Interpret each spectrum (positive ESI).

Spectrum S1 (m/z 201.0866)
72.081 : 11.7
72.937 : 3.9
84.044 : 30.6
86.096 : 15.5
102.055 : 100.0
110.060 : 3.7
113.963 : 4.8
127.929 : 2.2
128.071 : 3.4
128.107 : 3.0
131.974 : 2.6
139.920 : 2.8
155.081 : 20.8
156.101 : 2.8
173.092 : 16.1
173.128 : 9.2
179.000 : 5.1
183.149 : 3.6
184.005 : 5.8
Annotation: Composition C8H13N2O4+; not identified further. Class: Carboxylic acids and derivatives. (p = 1.00). Elutes at 1.0 min.
Peak assignments: m/z 72.081 C4H10N+ loss of C4H3NO4; m/z 84.044 C4H6NO+ loss of C4H7NO3; m/z 86.096 C5H12N+ loss of C3HNO4; m/z 102.055 C4H8NO2+ loss of C4H5NO2; m/z 155.081 C7H11N2O2+ loss of CH2O2; m/z 173.092 C7H13N2O3+ loss of CO

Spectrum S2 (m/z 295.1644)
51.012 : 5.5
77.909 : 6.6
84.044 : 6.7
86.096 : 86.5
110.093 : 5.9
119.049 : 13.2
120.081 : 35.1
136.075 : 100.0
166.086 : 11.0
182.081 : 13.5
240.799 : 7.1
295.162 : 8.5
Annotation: Level 3: C15H22N2O4 | [M+H]+ | H-Tyr-Leu-OH or isomer | CC(C)CC(NC(=O)C(N)Cc1ccc(O)cc1)C(=O)O The isomer Ile-Tyr (CCC(C)C(N)C(=O)NC(Cc1ccc(O)cc1)C(=O)O) fits about as well. Compound class: Carboxylic acids and derivatives. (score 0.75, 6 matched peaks). Elutes at 1.3 min.
Peak assignments: m/z 84.044 C4H6NO+; m/z 86.096 C5H12N+; m/z 119.049 C8H7O+ loss of C7H16N2O3; m/z 120.081 C8H10N+ loss of C7H13NO4; m/z 136.075 C8H10NO+ loss of C7H13NO3; m/z 166.086 C9H12NO2+ loss of C6H11NO2; m/z 295.162 C15H23N2O4+ precursor

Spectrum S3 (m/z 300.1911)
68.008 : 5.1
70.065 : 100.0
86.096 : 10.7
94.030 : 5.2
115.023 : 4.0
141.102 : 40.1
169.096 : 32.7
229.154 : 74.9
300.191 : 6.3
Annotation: Likely formula C14H25N3O4 ([M+H]+, ion C14H26N3O4+). (p = 0.99). Elutes at 1.3 min.
Peak assignments: m/z 70.065 C4H8N+; m/z 86.096 C5H12N+; m/z 141.102 C7H13N2O+ loss of C7H13NO3; m/z 169.096 C8H13N2O2+ loss of C6H13NO2; m/z 229.154 C11H21N2O3+ loss of C3H5NO; m/z 300.191 C14H26N3O4+ precursor
Possible structures for C14H25N3O4 [M+H]+ (probability): Ala-Pro-Ile, CCC(C)C(NC(=O)C1CCCN1C(=O)C(C)N)C(=O)O, p=48%; Ala-Pro-Leu, CC(C)CC(NC(=O)C1CCCN1C(=O)C(C)N)C(=O)O, p=12%; something else, p=40%

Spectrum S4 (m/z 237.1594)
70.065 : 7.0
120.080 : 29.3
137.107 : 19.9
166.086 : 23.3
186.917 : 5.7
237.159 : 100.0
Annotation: Composition C13H21N2O2+; not identified further. (p = 0.97). Elutes at 1.1 min.
Peak assignments: m/z 70.065 C4H8N+ loss of C9H13NO2; m/z 120.080 C8H10N+ loss of C5H11NO2; m/z 137.107 C8H13N2+ loss of C5H8O2; m/z 166.086 C9H12NO2+ loss of C4H9N; m/z 237.159 C13H21N2O2+ precursor

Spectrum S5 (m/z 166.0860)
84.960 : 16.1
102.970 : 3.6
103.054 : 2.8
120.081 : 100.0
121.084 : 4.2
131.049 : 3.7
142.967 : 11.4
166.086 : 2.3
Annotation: Composition C9H12NO2+; not identified further. Class: Carboxylic acids and derivatives. (p = 1.00). Elutes at 1.0 min.
Peak assignments: m/z 120.081 C8H10N+ loss of CH2O2; m/z 166.086 C9H12NO2+ precursor

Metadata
Species: Rattus
Mass spectrometer: Q Exactive
Preparation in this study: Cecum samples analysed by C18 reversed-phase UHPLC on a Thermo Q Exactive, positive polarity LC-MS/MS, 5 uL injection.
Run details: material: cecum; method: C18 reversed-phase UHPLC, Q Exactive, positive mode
Data set: SEED - Rat Cecum
Accession: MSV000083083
